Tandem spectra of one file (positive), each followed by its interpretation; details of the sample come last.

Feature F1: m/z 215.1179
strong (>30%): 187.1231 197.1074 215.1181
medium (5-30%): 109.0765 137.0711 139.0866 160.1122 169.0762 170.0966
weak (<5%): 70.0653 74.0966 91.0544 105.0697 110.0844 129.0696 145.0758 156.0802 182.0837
Composition C13H15N2O+; not identified further. Retention 162 s.
Annotated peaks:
- 109.0765 C6H9N2+
- 137.0711 C7H9N2O+
- 139.0866 C7H11N2O+
- 160.1122 C11H14N+
- 169.0762 C11H9N2+
- 170.0966 C12H12N+
- 187.1231 C12H15N2+
- 197.1074 C13H13N2+
- 215.1181 precursor

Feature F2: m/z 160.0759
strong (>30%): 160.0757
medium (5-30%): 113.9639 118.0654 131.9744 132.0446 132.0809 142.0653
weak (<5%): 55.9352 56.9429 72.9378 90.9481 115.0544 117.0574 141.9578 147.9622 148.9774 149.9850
C10H10NO+; most likely C10H9NO as [M+H]+. No structure assigned. Retention 165 s.
Annotated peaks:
- 115.0544 C9H7+
- 118.0654 C8H8N+
- 132.0446 C8H6NO+
- 132.0809 C9H10N+
- 142.0653 C10H8N+
- 160.0757 precursor
Possible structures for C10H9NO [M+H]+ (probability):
- 3-Acetylindole, CC(=O)c1c[nH]c2ccccc12: 15%
- Indole-3-acetaldehyde, O=CCc1c[nH]c2ccccc12: 7%
- other: 78%

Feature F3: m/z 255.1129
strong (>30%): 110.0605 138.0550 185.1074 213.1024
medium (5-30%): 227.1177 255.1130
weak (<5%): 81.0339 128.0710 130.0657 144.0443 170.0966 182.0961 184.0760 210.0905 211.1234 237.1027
Composition C15H15N2O2+; not identified further. Retention 165 s.
Annotated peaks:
- 110.0605 C6H8NO+
- 138.0550 C7H8NO2+
- 185.1074 C12H13N2+
- 213.1024 C13H13N2O+
- 227.1177 C14H15N2O+
- 255.1130 precursor
Possible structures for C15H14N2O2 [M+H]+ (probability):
- 3-[2-(1H-indol-3-yl)-2-oxoethylidene]piperidin-2-one, O=C1NCCCC1=CC(=O)c1c[nH]c2ccccc12: 25%
- other: 75%

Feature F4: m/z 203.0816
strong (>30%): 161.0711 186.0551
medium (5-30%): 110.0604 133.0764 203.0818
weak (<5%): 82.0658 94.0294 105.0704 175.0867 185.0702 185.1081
Ion formula probably C11H11N2O2+. Retention 165 s.
Annotated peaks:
- 94.0294 C5H4NO+
- 110.0604 C6H8NO+
- 133.0764 C8H9N2+
- 161.0711 C9H9N2O+
- 175.0867 C10H11N2O+
- 186.0551 C11H8NO2+
- 203.0818 precursor

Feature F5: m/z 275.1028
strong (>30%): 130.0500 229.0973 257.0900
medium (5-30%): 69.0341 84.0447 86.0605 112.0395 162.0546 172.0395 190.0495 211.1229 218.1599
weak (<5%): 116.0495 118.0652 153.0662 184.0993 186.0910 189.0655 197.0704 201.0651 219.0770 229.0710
C14H15N2O4+; most likely C14H14N2O4 as [M+H]+. No structure assigned. Retention 168 s.
Annotated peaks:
- 69.0341 C4H5O+
- 84.0447 C4H6NO+
- 86.0605 C4H8NO+
- 112.0395 C5H6NO2+
- 130.0500 C5H8NO3+
- 162.0546 C9H8NO2+
- 172.0395 C10H6NO2+
- 190.0495 C10H8NO3+
- 229.0973 C13H13N2O2+

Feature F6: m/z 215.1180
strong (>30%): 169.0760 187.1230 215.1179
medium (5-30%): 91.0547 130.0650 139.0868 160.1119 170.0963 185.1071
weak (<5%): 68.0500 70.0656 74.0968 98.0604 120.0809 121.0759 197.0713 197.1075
Composition C13H15N2O+; not identified further. Retention 168 s.
Annotated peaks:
- 70.0656 C4H8N+
- 91.0547 C7H7+
- 130.0650 C9H8N+
- 139.0868 C7H11N2O+
- 160.1119 C11H14N+
- 169.0760 C11H9N2+
- 170.0963 C12H12N+
- 185.1071 C12H13N2+
- 187.1230 C12H15N2+
- 197.1075 C13H13N2+
- 215.1179 precursor

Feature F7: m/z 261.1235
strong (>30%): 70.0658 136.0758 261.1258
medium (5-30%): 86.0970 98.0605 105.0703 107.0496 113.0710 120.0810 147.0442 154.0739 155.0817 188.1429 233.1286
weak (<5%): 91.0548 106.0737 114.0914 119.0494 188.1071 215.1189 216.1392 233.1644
Neutral formula C14H16N2O3 ([M+H]+); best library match cyclo(tyrosyl-prolyl), SMILES O=C1C(Cc2ccc(O)cc2)N=C(O)C2CCCN12. Class: Carboxylic acids and derivatives. Retention 169 s.
Annotated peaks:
- 70.0658 C4H8N+ pyrrolinium (proline/pyrrolidine immonium)
- 98.0605 C5H8NO+
- 107.0496 C7H7O+ hydroxybenzyl
- 113.0710 C5H9N2O+
- 119.0494 C8H7O+
- 136.0758 C8H10NO+ tyrosine immonium
- 147.0442 C9H7O2+
- 155.0817 C7H11N2O2+ from *C1N=C(O)C2CCCN2C1=O
- 188.1071 C12H14NO+
- 233.1286 C13H17N2O2+
- 261.1258 precursor

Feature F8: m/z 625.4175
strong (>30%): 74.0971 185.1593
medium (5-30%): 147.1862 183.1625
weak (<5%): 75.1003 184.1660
Unknown. Retention 170 s.

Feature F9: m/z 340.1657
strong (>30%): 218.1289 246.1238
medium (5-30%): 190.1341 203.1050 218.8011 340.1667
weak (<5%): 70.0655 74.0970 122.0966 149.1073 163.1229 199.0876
Ion formula probably C19H22N3O3+. Retention 171 s.
Annotated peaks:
- 190.1341 C11H16N3+
- 218.1289 C12H16N3O+
- 246.1238 C13H16N3O2+
- 340.1667 precursor

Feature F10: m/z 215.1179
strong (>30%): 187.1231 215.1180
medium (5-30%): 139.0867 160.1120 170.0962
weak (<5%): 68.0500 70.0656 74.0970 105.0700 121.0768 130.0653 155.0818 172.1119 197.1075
Composition C13H15N2O+; not identified further. Retention 174 s.
Annotated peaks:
- 139.0867 C7H11N2O+
- 160.1120 C11H14N+
- 170.0962 C12H12N+
- 187.1231 C12H15N2+
- 215.1180 precursor

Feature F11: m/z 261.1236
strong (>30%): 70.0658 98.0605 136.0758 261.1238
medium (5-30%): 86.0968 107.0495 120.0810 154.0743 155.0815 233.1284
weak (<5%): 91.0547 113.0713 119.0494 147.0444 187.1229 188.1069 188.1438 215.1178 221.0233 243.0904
Level 2: cyclo(tyrosyl-prolyl) | C14H16N2O3 | [M+H]+ | Oc1ccc(CC2N=C(O)C3CCCN3C2=O)cc1 Stereochemistry is not determined. Compound class: Organic acids and derivatives / Carboxylic acids and derivatives. Retention 174 s.
Annotated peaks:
- 70.0658 C4H8N+ pyrrolinium (proline/pyrrolidine immonium)
- 98.0605 C5H8NO+
- 107.0495 C7H7O+ hydroxybenzyl
- 113.0713 C5H9N2O+
- 119.0494 C8H7O+
- 136.0758 C8H10NO+ tyrosine immonium
- 147.0444 C9H7O2+
- 155.0815 C7H11N2O2+ from *C1N=C(O)C2CCCN2C1=O
- 188.1069 C12H14NO+
- 233.1284 C13H17N2O2+
- 261.1238 precursor

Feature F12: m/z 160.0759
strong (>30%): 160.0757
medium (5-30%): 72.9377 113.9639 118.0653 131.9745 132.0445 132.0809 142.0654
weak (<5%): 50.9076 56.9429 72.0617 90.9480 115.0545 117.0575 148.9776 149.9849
C10H10NO+; most likely C10H9NO as [M+H]+. No structure assigned. Likely class: Indoles and derivatives. Retention 177 s.
Annotated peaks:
- 115.0545 C9H7+
- 118.0653 C8H8N+
- 132.0445 C8H6NO+
- 132.0809 C9H10N+
- 142.0654 C10H8N+
- 160.0757 precursor
Possible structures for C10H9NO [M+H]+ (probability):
- 3-Acetylindole, CC(=O)c1c[nH]c2ccccc12: 15%
- Indole-3-acetaldehyde, O=CCc1c[nH]c2ccccc12: 7%
- other: 78%

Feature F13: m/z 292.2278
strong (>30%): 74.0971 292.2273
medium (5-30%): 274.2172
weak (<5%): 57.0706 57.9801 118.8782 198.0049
Composition C18H30NO2+; not identified further. Retention 178 s.
Annotated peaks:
- 74.0971 C4H12N+
- 274.2172 C18H28NO+
- 292.2273 precursor

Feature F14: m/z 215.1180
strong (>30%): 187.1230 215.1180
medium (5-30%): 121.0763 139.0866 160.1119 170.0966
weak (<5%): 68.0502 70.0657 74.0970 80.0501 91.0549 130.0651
Composition C13H15N2O+; not identified further. Retention 179 s.
Annotated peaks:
- 121.0763 C7H9N2+
- 139.0866 C7H11N2O+
- 160.1119 C11H14N+
- 170.0966 C12H12N+
- 187.1230 C12H15N2+
- 215.1180 precursor

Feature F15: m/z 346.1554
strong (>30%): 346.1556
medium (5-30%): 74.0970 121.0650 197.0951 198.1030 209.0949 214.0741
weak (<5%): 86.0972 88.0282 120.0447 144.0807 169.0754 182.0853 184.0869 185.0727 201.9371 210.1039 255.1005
Ion formula probably C21H20N3O2+. Retention 181 s.
Annotated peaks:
- 86.0972 C5H12N+
- 120.0447 C7H6NO+
- 121.0650 C8H9O+
- 144.0807 C10H10N+
- 169.0754 C11H9N2+
- 184.0869 C11H10N3+
- 197.0951 C12H11N3+•
- 198.1030 C12H12N3+
- 209.0949 C13H11N3+•
- 214.0741 C12H10N2O2+•
- 255.1005 C14H13N3O2+•
- 346.1556 precursor

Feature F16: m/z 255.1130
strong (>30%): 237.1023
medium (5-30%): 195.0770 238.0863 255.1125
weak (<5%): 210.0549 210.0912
Composition C15H15N2O2+; not identified further. Retention 183 s.
Annotated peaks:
- 237.1023 C15H13N2O+
- 238.0863 C15H12NO2+
- 255.1125 precursor
Possible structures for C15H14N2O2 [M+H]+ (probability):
- 2-(3-aminopropyl)benzo[de]isoquinoline-1,3-dione, NCCCN1C(=O)c2cccc3cccc(c23)C1=O: 7%
- 3-[2-(1H-indol-3-yl)-2-oxoethylidene]piperidin-2-one, O=C1NCCCC1=CC(=O)c1c[nH]c2ccccc12: 6%
- other: 87%

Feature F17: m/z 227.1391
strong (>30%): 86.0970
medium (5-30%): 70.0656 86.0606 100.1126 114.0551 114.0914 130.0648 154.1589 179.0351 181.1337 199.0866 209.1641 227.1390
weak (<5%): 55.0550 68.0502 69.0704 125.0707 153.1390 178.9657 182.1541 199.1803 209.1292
C11H19N2O3+; most likely C11H18N2O3 as [M+H]+. No structure assigned. Likely class: Carboxylic acids and derivatives. Retention 184 s.
Annotated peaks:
- 70.0656 C4H8N+
- 86.0606 C4H8NO+
- 86.0970 C5H12N+
- 100.1126 C6H14N+
- 114.0551 C5H8NO2+
- 114.0914 C6H12NO+
- 130.0648 C9H8N+
- 181.1337 C10H17N2O+
- 227.1390 precursor
Possible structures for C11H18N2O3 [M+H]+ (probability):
- cyclo(L-Leu-L-4-Hyp), CC(C)CC1NC(=O)C2CC(O)CN2C1=O: 15%
- CC(C)CC1NC(=O)C2C(O)CCN2C1=O: 11%
- CCC(C)C1NC(=O)C2CC(O)CN2C1=O: 6%
- CCC(C)C1NC(=O)C2C(O)CCN2C1=O: 4%
- CC(C)CC1N=C(O)C2CCC(O)N2C1=O: 3%
- other: 61%

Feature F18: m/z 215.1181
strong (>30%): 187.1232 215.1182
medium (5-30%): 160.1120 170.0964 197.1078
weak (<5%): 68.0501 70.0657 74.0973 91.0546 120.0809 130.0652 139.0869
Composition C13H15N2O+; not identified further. Retention 190 s.
Annotated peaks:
- 68.0501 C4H6N+
- 139.0869 C7H11N2O+
- 160.1120 C11H14N+
- 170.0964 C12H12N+
- 187.1232 C12H15N2+
- 197.1078 C13H13N2+
- 215.1182 precursor

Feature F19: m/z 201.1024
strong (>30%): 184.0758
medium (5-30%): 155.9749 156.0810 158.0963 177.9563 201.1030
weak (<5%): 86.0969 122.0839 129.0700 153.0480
C12H13N2O+ fits the precursor and fragments; [M+H]+ of C12H12N2O. Structure not assigned. Retention 194 s.
Annotated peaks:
- 156.0810 C11H10N+
- 158.0963 C11H12N+
- 184.0758 C12H10NO+
- 201.1030 precursor

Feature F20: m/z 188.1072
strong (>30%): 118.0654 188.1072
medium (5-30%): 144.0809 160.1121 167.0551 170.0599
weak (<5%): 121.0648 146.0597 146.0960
Composition C12H14NO+; not identified further. Retention 197 s.
Annotated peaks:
- 118.0654 C8H8N+
- 144.0809 C10H10N+
- 160.1121 C11H14N+
- 188.1072 precursor

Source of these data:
Species: Bacillus subtilis
Study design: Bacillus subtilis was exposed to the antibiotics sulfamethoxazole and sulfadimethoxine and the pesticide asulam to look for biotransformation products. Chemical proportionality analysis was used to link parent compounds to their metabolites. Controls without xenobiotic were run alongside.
Treatment: untreated control
Dataset: ChemProp2-Xenobiotic Metabolism
Accession: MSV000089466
